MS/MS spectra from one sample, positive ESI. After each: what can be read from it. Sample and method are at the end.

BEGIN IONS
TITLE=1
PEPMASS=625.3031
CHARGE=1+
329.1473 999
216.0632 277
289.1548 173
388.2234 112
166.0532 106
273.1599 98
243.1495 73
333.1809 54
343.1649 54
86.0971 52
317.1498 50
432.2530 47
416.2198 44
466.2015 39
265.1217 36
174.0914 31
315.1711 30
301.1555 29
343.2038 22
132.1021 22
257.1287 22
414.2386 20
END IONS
Unknown. Elutes at 4.9 min.

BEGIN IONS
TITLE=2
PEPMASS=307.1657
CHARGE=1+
86.0970 999 C5H12N+
120.0811 362 C8H10N+
132.1021 292 C6H14NO2+
148.0758 84 C9H10NO+
279.1705 30
END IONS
The ion is C16H23N2O4+. Class: Carboxylic acids and derivatives. Elutes at 4.9 min.

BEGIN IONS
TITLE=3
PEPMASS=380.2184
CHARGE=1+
221.1286 999 C12H17N2O2+
193.1337 509 C11H17N2O+
249.1235 194 C13H17N2O3+
339.1035 164
86.0970 103 C5H12N+
199.0754 100 C13H11O2+
334.2120 93 C18H28N3O3+ loss of CH2O2
137.0710 91 C7H9N2O+
120.0811 84 C8H10N+
380.2166 66 C19H30N3O5+ (precursor)
298.1439 60 C18H20NO3+ loss of CH10N2O2
118.0866 52 C5H12NO2+
165.0661 43 C8H9N2O2+
344.1495 43
166.0864 42 C9H12NO2+
91.0548 41 C7H7+
218.1177 34
151.0755 34
223.1443 29
334.1655 27
84.0815 27
153.0661 26
END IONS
The ion is C19H30N3O5+. Elutes at 4.9 min.

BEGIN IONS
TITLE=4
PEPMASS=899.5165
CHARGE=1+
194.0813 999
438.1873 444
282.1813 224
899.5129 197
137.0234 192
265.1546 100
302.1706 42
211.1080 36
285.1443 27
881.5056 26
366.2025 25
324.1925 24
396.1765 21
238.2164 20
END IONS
Unknown. Elutes at 4.9 min.

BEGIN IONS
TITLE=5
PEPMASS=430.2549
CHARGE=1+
271.1653 999 C13H23N2O4+
285.1811 420 C14H25N2O4+
225.1598 209 C12H21N2O2+
430.2556 108 C20H36N3O7+ (precursor)
144.1020 91 C7H14NO2+
155.1180 90 C8H15N2O+
241.1547 78 C12H21N2O3+
126.0916 74 C7H12NO+
227.1390 70 C11H19N2O3+
239.1755 66 C13H23N2O2+
201.1235 47 C9H17N2O3+
197.1651 45 C11H21N2O+
299.1603 42 C14H23N2O5+
98.0970 42 C6H12N+
86.0970 42 C5H12N+
195.1494 38
253.1550 37
158.0813 37
181.1337 37
118.0865 32
138.0914 29
140.1072 27
END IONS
Likely formula C20H35N3O7 ([M+H]+, ion C20H36N3O7+). Class: Carboxylic acids and derivatives. Elutes at 4.9 min.

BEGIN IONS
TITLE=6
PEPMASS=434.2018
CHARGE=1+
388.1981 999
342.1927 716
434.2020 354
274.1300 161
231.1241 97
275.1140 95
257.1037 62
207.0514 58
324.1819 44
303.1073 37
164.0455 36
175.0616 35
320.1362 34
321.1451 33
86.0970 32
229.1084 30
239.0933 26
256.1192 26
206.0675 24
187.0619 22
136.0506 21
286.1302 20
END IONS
Unassigned. Elutes at 4.9 min.

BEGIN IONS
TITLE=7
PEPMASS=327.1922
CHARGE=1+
170.1177 999 C9H16NO2+
168.1021 546 C9H14NO2+
281.1862 389 C15H25N2O3+ loss of CH2O2
196.1334 334 C11H18NO2+
86.0970 318 C5H12N+
84.0450 145 C4H6NO+
196.0972 134 C10H14NO3+
152.1071 125 C9H14NO+
132.1021 121 C6H14NO2+
168.1385 119 C10H18NO+
327.1913 102 C16H27N2O5+ (precursor)
128.1073 100 C7H14NO+
178.0863 96 C10H12NO2+
182.1178 93 C10H16NO2+
114.0553 87 C5H8NO2+
213.1234 74 C10H17N2O3+
140.1069 62 C8H14NO+
124.1124 58 C8H14N+
150.0914 57 C9H12NO+
225.1235 51 C11H17N2O3+
309.1809 42 C16H25N2O4+ loss of H2O
236.1646 36
END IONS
The ion is C16H27N2O5+. Elutes at 5.0 min.

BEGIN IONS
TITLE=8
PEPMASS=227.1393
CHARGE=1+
86.0970 999 C5H12N+
227.1392 972 C11H19N2O3+ (precursor)
86.0607 202 C4H8NO+
182.1540 128
114.0916 100 C6H12NO+
114.0553 96 C5H8NO2+
181.1333 91 C10H17N2O+ loss of CH2O2
154.1590 82
153.1385 70 C9H17N2+ loss of C2H2O3
199.1805 69
181.1420 59
199.1440 59 C10H19N2O2+ loss of CO
209.1286 35
154.1228 31
125.0793 29
136.1121 24
124.0759 21
END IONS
The ion is C11H19N2O3+. Elutes at 5.0 min.

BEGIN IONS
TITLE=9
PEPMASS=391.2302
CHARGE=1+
177.0883 999 C7H9N6+
207.0989 644 C8H11N6O+
283.1513 285
253.1407 43 C9H21N2O6+
END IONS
C15H30N6O6, seen as [M+H]+. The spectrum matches Hexa(methoxymethyl)melamine, COCN(COC)c1nc(N(COC)COC)nc(N(COC)COC)n1 (MSI level 2). Elutes at 5.0 min.

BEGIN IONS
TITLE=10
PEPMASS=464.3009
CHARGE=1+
335.2369 999 C24H31O+
317.2263 438 C24H29+
428.2796 365 C26H38NO4+ loss of 2 H2O
353.2475 302 C24H33O2+
410.2690 290 C26H36NO3+ loss of 3 H2O
446.2902 254 C26H40NO5+ loss of H2O
227.1430 253 C16H19O+
209.1325 198 C16H17+
235.1481 194 C18H19+
253.1586 186 C18H21O+
271.1657 118
199.1482 118 C15H19+
307.2418 104 C23H31+
76.0400 97 C2H6NO2+
225.1627 80
371.2583 66
243.1378 66
183.1168 64 C14H15+
157.1012 61 C12H13+
158.0812 59 C7H12NO3+
197.1326 57 C15H17+
223.1481 54 C17H19+
END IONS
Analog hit: glycocholic acid | CC(CCC(=O)NCC(=O)O)C1CCC2C3C(O)CC4CC(O)CCC4(C)C3CC(O)C12C | [M+H]+ | delta -2.0157 | -H2. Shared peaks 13, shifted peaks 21. That gives C26H41NO6 ([M+H]+). Suggests two fewer hydrogens (one more ring or double bond). The scaffold is a hypothesis. Elutes at 5.0 min.

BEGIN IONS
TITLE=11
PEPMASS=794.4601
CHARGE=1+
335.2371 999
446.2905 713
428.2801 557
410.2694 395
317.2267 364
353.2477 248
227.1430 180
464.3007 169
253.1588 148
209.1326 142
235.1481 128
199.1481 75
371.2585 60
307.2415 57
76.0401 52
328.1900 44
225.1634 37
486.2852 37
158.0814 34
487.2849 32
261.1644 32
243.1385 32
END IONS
No confident match or formula. Elutes at 5.0 min.

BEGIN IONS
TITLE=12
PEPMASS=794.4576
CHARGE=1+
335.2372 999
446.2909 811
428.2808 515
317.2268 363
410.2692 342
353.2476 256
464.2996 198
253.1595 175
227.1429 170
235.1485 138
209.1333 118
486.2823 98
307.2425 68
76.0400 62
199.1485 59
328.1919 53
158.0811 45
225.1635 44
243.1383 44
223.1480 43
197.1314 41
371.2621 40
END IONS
No annotation. Elutes at 5.0 min.

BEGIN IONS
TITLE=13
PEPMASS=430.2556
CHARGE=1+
271.1654 999 C13H23N2O4+
285.1812 719 C14H25N2O4+
299.1962 329 C15H27N2O4+
225.1599 199 C12H21N2O2+
430.2560 179 C20H36N3O7+ (precursor)
239.1756 142 C13H23N2O2+
140.1071 137 C8H14NO+
412.1870 115
241.1548 114 C12H21N2O3+
155.1180 107 C8H15N2O+
86.0970 106 C5H12N+
144.1020 104 C7H14NO2+
126.0916 103 C7H12NO+
227.1393 78 C11H19N2O3+
201.1234 76 C9H17N2O3+
253.1915 60 C14H25N2O2+
195.1494 56 C11H19N2O+
138.0914 54 C8H12NO+
158.0814 53 C7H12NO3+
237.1603 53 C13H21N2O2+
253.1556 52 C13H21N2O3+
158.1176 51 C8H16NO2+
END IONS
Likely formula C20H35N3O7 ([M+H]+, ion C20H36N3O7+). Class: Carboxylic acids and derivatives. Elutes at 5.0 min.

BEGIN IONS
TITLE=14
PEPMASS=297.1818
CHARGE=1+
138.0916 999 C8H12NO+
297.1818 555 C15H25N2O4+ (precursor)
152.1072 440 C9H14NO+
140.1072 396 C8H14NO+
198.1127 336 C10H16NO3+ loss of C5H9NO
86.0971 230 C5H12N+
86.0607 132 C4H8NO+
156.1022 122 C8H14NO2+
170.1179 120 C9H16NO2+
142.0501 102 C6H8NO3+
110.0969 91 C7H12N+
166.0865 90 C9H12NO2+
251.1767 86 C14H23N2O2+ loss of CH2O2
184.0972 79 C9H14NO3+
132.1021 72 C6H14NO2+
84.0450 70 C4H6NO+
154.1228 57 C9H16NO+
114.0555 56 C5H8NO2+
96.0450 52 C5H6NO+
180.1019 40 C10H14NO2+
279.1725 23
118.0866 23
END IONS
The ion is C15H25N2O4+. Elutes at 5.0 min.

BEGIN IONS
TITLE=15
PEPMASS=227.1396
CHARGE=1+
227.1392 999 C11H19N2O3+ (precursor)
86.0970 932 C5H12N+
86.0607 206 C4H8NO+
181.1332 127 C10H17N2O+ loss of CH2O2
182.1540 122
114.0917 105 C6H12NO+
114.0553 99 C5H8NO2+
154.1591 71
153.1386 71 C9H17N2+ loss of C2H2O3
199.1441 65 C10H19N2O2+ loss of CO
199.1806 63
209.1286 38 C11H17N2O2+ loss of H2O
154.1229 30
136.1122 22
END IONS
The ion is C11H19N2O3+. Class: Carboxylic acids and derivatives. Elutes at 5.1 min.

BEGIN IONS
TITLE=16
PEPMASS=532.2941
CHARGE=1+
335.2371 999 C24H31O+
460.2523 487 C26H38NO4S+ loss of H8O4
126.0223 302 C2H8NO3S+
317.2269 296 C24H29+
253.1588 198 C18H21O+
478.2630 198 C26H40NO5S+ loss of 3 H2O
227.1433 163 C16H19O+
235.1485 155 C18H19+
120.0812 143 C8H10N+
496.2740 130 C26H42NO6S+ loss of 2 H2O
209.1331 122 C16H17+
353.2485 119 C24H33O2+
208.0642 115 C7H14NO4S+
86.0972 102 C5H12N+
211.1483 96 C16H19+
261.1632 89 C20H21+
378.1718 87
183.1179 76 C14H15+
231.1713 63
199.1491 61 C15H19+
267.1758 48 C19H23O+
225.1646 45 C17H21+
END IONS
Likely formula C26H45NO8S ([M+H]+, ion C26H46NO8S+). Class: Steroids and steroid derivatives. Elutes at 5.1 min.
Candidates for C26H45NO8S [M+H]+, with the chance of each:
CC(CCC(=O)NCCS(=O)(=O)O)C1CCC2(O)C3C(O)CC4CC(O)CC(O)C4(C)C3CCC12C: 4%
CC(CCC(=O)NCCS(=O)(=O)O)C1CCC2C3C(O)C(O)C4CC(O)CCC4(C)C3CC(O)C12C (in silico): 3%
CC(CCC(=O)NCCS(=O)(=O)O)C1CCC2C3C(O)CC4CC(O)CC(O)C4(C)C3CC(O)C12C (in silico): 3%
none of these: 90%

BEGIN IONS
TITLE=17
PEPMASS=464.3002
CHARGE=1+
335.2372 999 C24H31O+
317.2265 450 C24H29+
428.2798 381 C26H38NO4+ loss of 2 H2O
353.2479 353 C24H33O2+
319.1657 318
446.2905 313 C26H40NO5+ loss of H2O
271.1657 300
410.2690 294 C26H36NO3+ loss of 3 H2O
227.1429 248 C16H19O+
253.1586 202 C18H21O+
235.1483 189 C18H19+
209.1327 180 C16H17+
305.1504 148
307.2417 119 C23H31+
199.1484 116 C15H19+
225.1619 107
76.0400 97 C2H6NO2+
243.1378 92 C16H19O2+
158.0813 92 C7H12NO3+
371.2589 85 C24H35O3+ loss of C2H7NO3
157.1013 75 C12H13+
197.1331 66 C15H17+
END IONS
The ion is C26H42NO6+. Class: Steroids and steroid derivatives. Elutes at 5.1 min.

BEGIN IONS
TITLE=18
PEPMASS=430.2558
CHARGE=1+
271.1653 999 C13H23N2O4+
225.1598 177 C12H21N2O2+
285.1810 166 C14H25N2O4+
144.1020 86 C7H14NO2+
155.1179 78 C8H15N2O+
430.2564 76 C20H36N3O7+ (precursor)
126.0916 75 C7H12NO+
227.1391 72 C11H19N2O3+
241.1547 40 C12H21N2O3+
201.1235 40
181.1337 38
197.1650 38
98.0969 34
158.0813 32
253.1549 32
118.0866 32
299.1604 31
239.1756 27
86.0970 27
195.1494 25
154.0863 22
138.0915 22
END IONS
Likely formula C20H35N3O7 ([M+H]+, ion C20H36N3O7+). Class: Carboxylic acids and derivatives. Elutes at 5.1 min.

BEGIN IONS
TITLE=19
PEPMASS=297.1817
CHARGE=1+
138.0915 999 C8H12NO+
297.1816 587 C15H25N2O4+ (precursor)
152.1071 580 C9H14NO+
140.1071 426 C8H14NO+
198.1126 363 C10H16NO3+ loss of C5H9NO
86.0970 280 C5H12N+
156.1021 133 C8H14NO2+
86.0606 121 C4H8NO+
279.1712 120 C15H23N2O3+ loss of H2O
170.1177 112 C9H16NO2+
110.0969 110 C7H12N+
166.0864 108 C9H12NO2+
184.0969 106 C9H14NO3+
251.1757 99 C14H23N2O2+ loss of CH2O2
142.0500 91 C6H8NO3+
180.1020 86 C10H14NO2+
132.1022 82 C6H14NO2+
84.0450 79 C4H6NO+
154.1227 76 C9H16NO+
96.0450 71 C5H6NO+
114.0554 67 C5H8NO2+
205.0751 60
END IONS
The ion is C15H25N2O4+. Elutes at 5.1 min.

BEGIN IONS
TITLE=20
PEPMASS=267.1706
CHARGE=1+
267.1705 999 C14H23N2O3+ (precursor)
167.1180 793 C9H15N2O+
223.1806 319 C13H23N2O+ loss of CO2
221.1650 124 C13H21N2O+ loss of CH2O2
125.0711 117 C6H9N2O+
249.1603 106 C14H21N2O2+ loss of H2O
195.1495 98 C11H19N2O+ loss of C3H4O2
153.1022 44 C8H13N2O+
221.1301 36
166.1103 31
194.1414 26
151.0867 24
193.1697 18
181.1333 18
179.1173 18
142.1228 16
END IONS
The ion is C14H23N2O3+. Elutes at 5.1 min.

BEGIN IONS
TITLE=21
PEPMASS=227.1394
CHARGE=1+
227.1392 999 C11H19N2O3+ (precursor)
86.0970 959 C5H12N+
86.0606 209 C4H8NO+
181.1335 129 C10H17N2O+ loss of CH2O2
182.1540 122
114.0553 109 C5H8NO2+
114.0916 101 C6H12NO+
154.1590 75
153.1386 74 C9H17N2+ loss of C2H2O3
199.1805 64
199.1442 61 C10H19N2O2+ loss of CO
209.1284 38
154.1227 30
136.1122 24
END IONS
The ion is C11H19N2O3+. Class: Carboxylic acids and derivatives. Elutes at 5.2 min.

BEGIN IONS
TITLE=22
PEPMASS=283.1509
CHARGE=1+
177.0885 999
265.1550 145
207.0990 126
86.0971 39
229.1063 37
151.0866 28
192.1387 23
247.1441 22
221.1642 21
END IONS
No confident match or formula. Elutes at 5.2 min.

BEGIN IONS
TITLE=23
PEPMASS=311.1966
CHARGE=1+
152.1071 999 C9H14NO+
311.1969 405 C16H27N2O4+ (precursor)
86.0970 333 C5H12N+
166.1228 260 C10H16NO+
154.1227 225 C9H16NO+
198.1126 186 C10H16NO3+
212.1282 152 C11H18NO3+ loss of C5H9NO
170.1177 119 C9H16NO2+
180.1020 114 C10H14NO2+
184.1334 76 C10H18NO2+
98.0605 66 C5H8NO+
124.1123 59 C8H14N+
110.0604 58 C6H8NO+
96.0449 57 C5H6NO+
86.0607 55 C4H8NO+
168.1385 51 C10H18NO+
132.1021 47 C6H14NO2+
142.0501 36
84.0450 34
265.1915 32
156.0656 30
100.0762 29
END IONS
The ion is C16H27N2O4+. Class: Carboxylic acids and derivatives. Elutes at 5.2 min.

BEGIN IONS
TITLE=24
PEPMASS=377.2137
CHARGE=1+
177.0885 999 C7H9N6+
207.0991 785 C8H11N6O+
163.0729 363 C6H7N6+
278.1368 242
283.1517 231 C11H19N6O3+ loss of C3H10O3
260.1255 147
269.1362 135
359.1956 122
239.1253 107
264.1212 93
86.0972 65
120.0813 65
232.1306 49
313.1081 43
159.1173 42
336.1424 40
313.1609 40
178.0861 34
331.1751 31
301.1613 30 C11H21N6O4+ loss of C3H8O2
184.1334 29
246.1107 28
END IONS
C14H28N6O6, [M+H]+: COCN(CO)c1nc(N(COC)COC)nc(N(COC)COC)n1 or an isomer (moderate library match). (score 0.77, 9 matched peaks). Elutes at 5.2 min.

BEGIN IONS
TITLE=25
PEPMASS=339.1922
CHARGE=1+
194.1178 999 C11H16NO2+
125.0600 565 C7H9O2+
339.1911 462 C17H27N2O5+ (precursor)
180.1021 367 C10H14NO2+
293.1862 263 C16H25N2O3+ loss of CH2O2
79.0549 142 C6H7+
111.0445 140 C6H7O2+
97.0654 103 C6H9O+
81.0705 79 C6H9+
222.1126 47 C12H16NO3+
180.1365 30
86.0971 30
321.1839 23
169.1336 23
180.0670 21
END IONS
Likely formula C17H26N2O5 ([M+H]+, ion C17H27N2O5+). Class: Carboxylic acids and derivatives. Elutes at 5.2 min.

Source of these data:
Sample origin: Alteromonas
MS platform: Q Exactive
Preparation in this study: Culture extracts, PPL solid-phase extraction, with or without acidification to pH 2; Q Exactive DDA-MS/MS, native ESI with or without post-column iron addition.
Genotype: wild type
Extract: PPL SPE, not acidified
Medium: iron-supplemented medium
Title: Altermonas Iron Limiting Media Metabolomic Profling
Tags: Altermonas, Petrobactin, Siderophores, Metabolomics
Repository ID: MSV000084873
